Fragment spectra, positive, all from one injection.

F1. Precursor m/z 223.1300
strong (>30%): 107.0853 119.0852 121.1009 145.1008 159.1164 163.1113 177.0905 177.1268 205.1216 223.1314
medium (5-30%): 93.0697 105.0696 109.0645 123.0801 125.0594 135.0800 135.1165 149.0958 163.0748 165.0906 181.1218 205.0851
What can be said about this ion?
Composition C13H19O3+; not identified further. (p = 0.92). Retention time: 305 s.
Peaks: 93.0697 = C7H9+ (loss of C6H10O3); 105.0696 = C8H9+ (loss of C5H10O3); 107.0853 = C8H11+ (loss of C5H8O3); 109.0645 = C7H9O+ (loss of C6H10O2); 119.0852 = C9H11+ (loss of C4H8O3); 123.0801 = C8H11O+ (loss of C5H8O2); 125.0594 = C7H9O2+ (loss of C6H10O); 135.0800 = C9H11O+ (loss of C4H8O2); 135.1165 = C10H15+ (loss of C3H4O3); 149.0958 = C10H13O+ (loss of C3H6O2); 163.0748 = C10H11O2+ (loss of C3H8O); 163.1113 = C11H15O+ (loss of C2H4O2); 165.0906 = C10H13O2+ (loss of C3H6O); 177.0905 = C11H13O2+ (loss of C2H6O); 177.1268 = C12H17O+ (loss of CH2O2); 181.1218 = C11H17O2+ (loss of C2H2O); 205.1216 = C13H17O2+ (loss of H2O); 223.1314 = precursor

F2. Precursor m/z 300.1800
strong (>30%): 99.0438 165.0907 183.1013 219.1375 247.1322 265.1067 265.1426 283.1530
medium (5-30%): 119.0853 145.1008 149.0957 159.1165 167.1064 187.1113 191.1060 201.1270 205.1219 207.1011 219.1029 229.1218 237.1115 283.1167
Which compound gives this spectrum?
Likely formula C15H22O5 ([M+NH4]+, ion C15H26NO5+). (p = 0.99). Retention time: 301 s.
Peaks: 99.0438 = C5H7O2+; 119.0853 = C9H11+ (loss of C6H15NO5); 149.0957 = C10H13O+ (loss of C5H13NO4); 165.0907 = C10H13O2+ (loss of C5H13NO3); 167.1064 = C10H15O2+ (loss of C5H11NO3); 183.1013 = C10H15O3+ (loss of C5H11NO2); 187.1113 = C13H15O+ (loss of C2H11NO4); 191.1060 = C12H15O2+ (loss of C3H11NO3); 201.1270 = C14H17O+ (loss of CH9NO4); 205.1219 = C13H17O2+ (loss of C2H9NO3); 207.1011 = C12H15O3+ (loss of C3H11NO2); 219.1375 = C14H19O2+ (loss of CH7NO3); 229.1218 = C15H17O2+ (loss of H9NO3); 237.1115 = C13H17O4+ (loss of C2H9NO); 247.1322 = C15H19O3+ (loss of 2 H2O + NH3); 265.1426 = C15H21O4+ (loss of H2O + NH3); 283.1530 = C15H23O5+ (loss of NH3)

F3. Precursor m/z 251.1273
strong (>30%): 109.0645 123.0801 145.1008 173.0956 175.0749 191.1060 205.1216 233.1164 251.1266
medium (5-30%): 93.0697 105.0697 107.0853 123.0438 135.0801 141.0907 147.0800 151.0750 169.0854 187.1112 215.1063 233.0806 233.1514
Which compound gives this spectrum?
Composition C14H19O4+; not identified further. (p = 1.00). Retention time: 293 s.
Peaks: 93.0697 = C7H9+ (loss of C7H10O4); 105.0697 = C8H9+ (loss of C6H10O4); 107.0853 = C8H11+ (loss of C6H8O4); 109.0645 = C7H9O+ (loss of C7H10O3); 123.0438 = C7H7O2+ (loss of C7H12O2); 123.0801 = C8H11O+ (loss of C6H8O3); 135.0801 = C9H11O+ (loss of C5H8O3); 141.0907 = C8H13O2+ (loss of C6H6O2); 147.0800 = C10H11O+ (loss of C4H8O3); 151.0750 = C9H11O2+ (loss of C5H8O2); 169.0854 = C9H13O3+ (loss of C5H6O); 173.0956 = C12H13O+ (loss of C2H6O3); 175.0749 = C11H11O2+ (loss of C3H8O2); 187.1112 = C13H15O+ (loss of CH2O2 + H2O); 191.1060 = C12H15O2+ (loss of C2H4O2); 205.1216 = C13H17O2+ (loss of CH2O2); 215.1063 = C14H15O2+ (loss of 2 H2O); 233.1164 = C14H17O3+ (loss of H2O); 251.1266 = precursor

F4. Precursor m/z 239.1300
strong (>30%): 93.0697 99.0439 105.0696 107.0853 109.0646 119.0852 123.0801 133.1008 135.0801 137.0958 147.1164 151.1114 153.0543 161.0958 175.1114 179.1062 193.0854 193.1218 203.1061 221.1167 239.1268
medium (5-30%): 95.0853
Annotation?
Composition C13H19O4+; not identified further. (p = 0.92). Retention time: 296 s.
Peaks: 93.0697 = C7H9+ (loss of C6H10O4); 95.0853 = C7H11+ (loss of C6H8O4); 99.0439 = C5H7O2+ (loss of C8H12O2); 105.0696 = C8H9+ (loss of C5H10O4); 107.0853 = C8H11+ (loss of C5H8O4); 109.0646 = C7H9O+ (loss of C6H10O3); 119.0852 = C9H11+ (loss of C4H8O4); 123.0801 = C8H11O+ (loss of C5H8O3); 135.0801 = C9H11O+ (loss of C4H8O3); 137.0958 = C9H13O+ (loss of C4H6O3); 147.1164 = C11H15+ (loss of C2H4O4); 151.1114 = C10H15O+ (loss of C3H4O3); 153.0543 = C8H9O3+ (loss of C5H10O); 161.0958 = C11H13O+ (loss of C2H6O3); 175.1114 = C12H15O+ (loss of CH2O2 + H2O); 179.1062 = C11H15O2+ (loss of C2H4O2); 193.0854 = C11H13O3+ (loss of C2H6O); 193.1218 = C12H17O2+ (loss of CH2O2); 203.1061 = C13H15O2+ (loss of 2 H2O); 221.1167 = C13H17O3+ (loss of H2O); 239.1268 = precursor

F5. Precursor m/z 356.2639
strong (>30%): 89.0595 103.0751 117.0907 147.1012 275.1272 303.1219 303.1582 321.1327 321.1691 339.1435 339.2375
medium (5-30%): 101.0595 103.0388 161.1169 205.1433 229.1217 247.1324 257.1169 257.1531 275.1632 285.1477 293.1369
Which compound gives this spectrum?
Likely formula C16H34O7 ([M+NH4]+, ion C16H38NO7+). Class: Organooxygen compounds. (p = 0.96). Retention time: 299 s.
Peaks: 89.0595 = C4H9O2+; 101.0595 = C5H9O2+; 103.0388 = C4H7O3+; 103.0751 = C5H11O2+; 117.0907 = C6H13O2+; 147.1012 = C7H15O3+; 161.1169 = C8H17O3+ (loss of C8H21NO4); 339.2375 = C16H35O7+ (loss of NH3)

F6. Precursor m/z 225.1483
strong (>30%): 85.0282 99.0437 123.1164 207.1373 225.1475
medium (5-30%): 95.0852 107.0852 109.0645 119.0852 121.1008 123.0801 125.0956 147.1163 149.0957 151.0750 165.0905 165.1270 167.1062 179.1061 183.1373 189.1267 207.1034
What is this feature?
Composition C13H21O3+; not identified further. (p = 1.00). Retention time: 304 s.
Peaks: 85.0282 = C4H5O2+ (loss of C9H16O); 95.0852 = C7H11+ (loss of C6H10O3); 99.0437 = C5H7O2+ (loss of C8H14O); 107.0852 = C8H11+ (loss of C5H10O3); 109.0645 = C7H9O+ (loss of C6H12O2); 119.0852 = C9H11+ (loss of C4H10O3); 123.0801 = C8H11O+ (loss of C5H10O2); 123.1164 = C9H15+ (loss of C4H6O3); 125.0956 = C8H13O+ (loss of C5H8O2); 147.1163 = C11H15+ (loss of C2H6O3); 149.0957 = C10H13O+ (loss of C3H8O2); 151.0750 = C9H11O2+ (loss of C4H10O); 165.0905 = C10H13O2+ (loss of C3H8O); 165.1270 = C11H17O+ (loss of C2H4O2); 167.1062 = C10H15O2+ (loss of C3H6O); 179.1061 = C11H15O2+ (loss of C2H6O); 183.1373 = C11H19O2+ (loss of C2H2O); 189.1267 = C13H17O+ (loss of 2 H2O); 207.1373 = C13H19O2+ (loss of H2O); 225.1475 = precursor

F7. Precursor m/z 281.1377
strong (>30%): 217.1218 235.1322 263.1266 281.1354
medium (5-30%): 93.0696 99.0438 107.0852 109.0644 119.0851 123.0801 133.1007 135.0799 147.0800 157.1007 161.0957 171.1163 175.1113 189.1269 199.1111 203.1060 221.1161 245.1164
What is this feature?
Likely formula C15H20O5 ([M+H]+, ion C15H21O5+). (p = 0.88). Retention time: 293 s.
Peaks: 93.0696 = C7H9+ (loss of C8H12O5); 99.0438 = C5H7O2+ (loss of C10H14O3); 107.0852 = C8H11+ (loss of C7H10O5); 109.0644 = C7H9O+ (loss of C8H12O4); 119.0851 = C9H11+ (loss of C6H10O5); 123.0801 = C8H11O+ (loss of C7H10O4); 135.0799 = C9H11O+ (loss of C6H10O4); 147.0800 = C10H11O+ (loss of C5H10O4); 157.1007 = C12H13+ (loss of C3H8O5); 161.0957 = C11H13O+ (loss of C4H8O4); 171.1163 = C13H15+ (loss of C2H6O5); 175.1113 = C12H15O+ (loss of C3H6O4); 189.1269 = C13H17O+ (loss of C2H4O4); 199.1111 = C14H15O+ (loss of CH6O4); 203.1060 = C13H15O2+ (loss of C2H6O3); 217.1218 = C14H17O2+ (loss of CH2O2 + H2O); 221.1161 = C13H17O3+ (loss of C2H4O2); 235.1322 = C14H19O3+ (loss of CH2O2); 245.1164 = C15H17O3+ (loss of 2 H2O); 263.1266 = C15H19O4+ (loss of H2O); 281.1354 = precursor

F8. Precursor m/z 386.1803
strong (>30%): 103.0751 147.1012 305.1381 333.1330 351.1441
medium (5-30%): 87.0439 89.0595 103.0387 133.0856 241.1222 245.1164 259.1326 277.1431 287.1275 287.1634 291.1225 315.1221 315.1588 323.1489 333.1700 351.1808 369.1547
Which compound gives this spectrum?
Likely formula C18H24O8 ([M+NH4]+, ion C18H28NO8+). (p = 0.99). Retention time: 293 s.
Possible structures for C18H24O8 [M+NH4]+ (probability): 0.07 2-[3,5,7-tris(carboxymethyl)-1-adamantyl]acetic acid, O=C(O)CC12CC3(CC(=O)O)CC(CC(=O)O)(C1)CC(CC(=O)O)(C2)C3; 0.03 CCCC1CC(C(=O)O)=C(C(=O)O)CC(CC)CC(C(=O)O)=C1C(=O)O; 0.90 something else
Peaks: 87.0439 = C4H7O2+; 89.0595 = C4H9O2+; 103.0387 = C4H7O3+; 103.0751 = C5H11O2+; 147.1012 = C7H15O3+; 241.1222 = C16H17O2+ (loss of C2H11NO6); 245.1164 = C15H17O3+ (loss of C3H11NO5); 259.1326 = C16H19O3+ (loss of C2H9NO5); 277.1431 = C16H21O4+ (loss of C2H7NO4); 287.1275 = C17H19O4+ (loss of CH9NO4); 291.1225 = C16H19O5+ (loss of C2H9NO3); 305.1381 = C17H21O5+ (loss of CH7NO3); 315.1221 = C18H19O5+ (loss of H9NO3); 323.1489 = C17H23O6+ (loss of CH5NO2); 333.1330 = C18H21O6+ (loss of 2 H2O + NH3)
